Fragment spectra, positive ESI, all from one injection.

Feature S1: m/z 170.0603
170.0603:100[precursor] 115.0540:17[C9H7+ loss of C2HNO] 142.0663:11[C10H8N+ loss of CO] 116.0553:3 139.0858:3 138.0794:2 109.0654:2 81.0698:2 123.0810:2 84.9599:2 143.0680:2 141.0548:1 126.0903:1 98.0591:1 151.0437:1 151.0916:1 122.0821:1 123.0543:1 86.9648:1 140.0509:1 138.0334:1 125.0594:1 130.0849:1 151.0778:1 83.0591:1 86.9554:1 98.9759:1 74.9681:1
Call: Likely formula C11H7NO ([M+H]+, ion C11H8NO+). (p = 0.90). Eluted at 1.3 min.
Structure candidates, most likely first: 3-amino-2-naphthoic acid, Nc1cc2ccccc2cc1C(=O)O as [M+H-H2O]+: 7%; O=c1ccc2cc[nH]c3ccc1c23 as [M+H]+: 4%; none of these: 89%

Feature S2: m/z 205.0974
188.0698:100[C11H10NO2+ loss of NH3] 146.0603:35[C9H8NO+ loss of C2H5NO] 118.0659:18[C8H8N+ loss of C3H5NO2] 117.0576:15[C8H7N+•] 84.0801:13[C5H10N+ loss of C6H3NO2] 120.0794:13 144.0789:10 142.0653:9[C10H8N+ loss of CH5NO2] 143.0731:9 145.0820:7 189.0759:7 159.0923:6[C10H11N2+ loss of CH2O2] 130.0657:6[C9H8N+ loss of C2H5NO2] 129.1048:6 169.0868:6 132.0841:5 86.0981:5 161.1053:5 137.0239:5 115.0504:5[C4H7N2O2+ loss of C7H6] 133.0771:4[C8H9N2+ loss of C3H4O2] 187.1007:4 99.0459:4 155.1144:4 110.0703:4 127.0762:4 130.9993:4 136.0366:4
Call: Likely formula C11H12N2O2 ([M+H]+, ion C11H13N2O2+). (p = 0.95). Eluted at 1.7 min.
Structure candidates for C11H12N2O2 [M+H]+, most likely first: Tryptophan, NC(Cc1c[nH]c2ccccc12)C(=O)O: 25%; none of these: 75%

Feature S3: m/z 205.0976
188.0711:100[C11H10NO2+ loss of NH3] 120.0833:53 146.0601:51[C9H8NO+ loss of C2H5NO] 118.0657:25[C8H8N+ loss of C3H5NO2] 144.0792:23 115.0584:20 170.0610:20[C11H8NO+ loss of H2O + NH3] 132.0813:18[C9H10N+ loss of C2H3NO2] 143.0717:17 205.0974:15[precursor] 147.1140:14 159.0927:14[C10H11N2+ loss of CH2O2] 169.0887:13 179.1280:13 182.1131:13 130.0654:12[C9H8N+ loss of C2H5NO2] 187.0952:12 86.0940:11 190.0779:10 84.0465:9 112.0857:9 136.0751:9[C8H10NO+ loss of C3H3NO] 203.0205:9 120.0655:9 146.1005:9 115.0211:8 175.1228:8 179.0804:8
Call: Ion formula C11H13N2O2+; adduct and structure open. (p = 1.00). Eluted at 1.7 min.
Structure candidates for C11H12N2O2 [M+H]+, most likely first: Tryptophan, NC(Cc1c[nH]c2ccccc12)C(=O)O: 25%; 2-(1H-indol-3-ylmethylamino)acetic acid, O=C(O)CNCc1c[nH]c2ccccc12: 3%; none of these: 72%

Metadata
Species: Eggerthella lenta
Instrument: maXis
Preparation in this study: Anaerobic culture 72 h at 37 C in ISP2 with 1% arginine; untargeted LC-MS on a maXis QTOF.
Run details: time: 72 h; medium: ISP2 with 1% arginine; setting: anaerobic, 37 C; strain: W1BHI6; method: maXis
Title: UCSF E lenta cultures of 30 isolates
Keywords: culture
MassIVE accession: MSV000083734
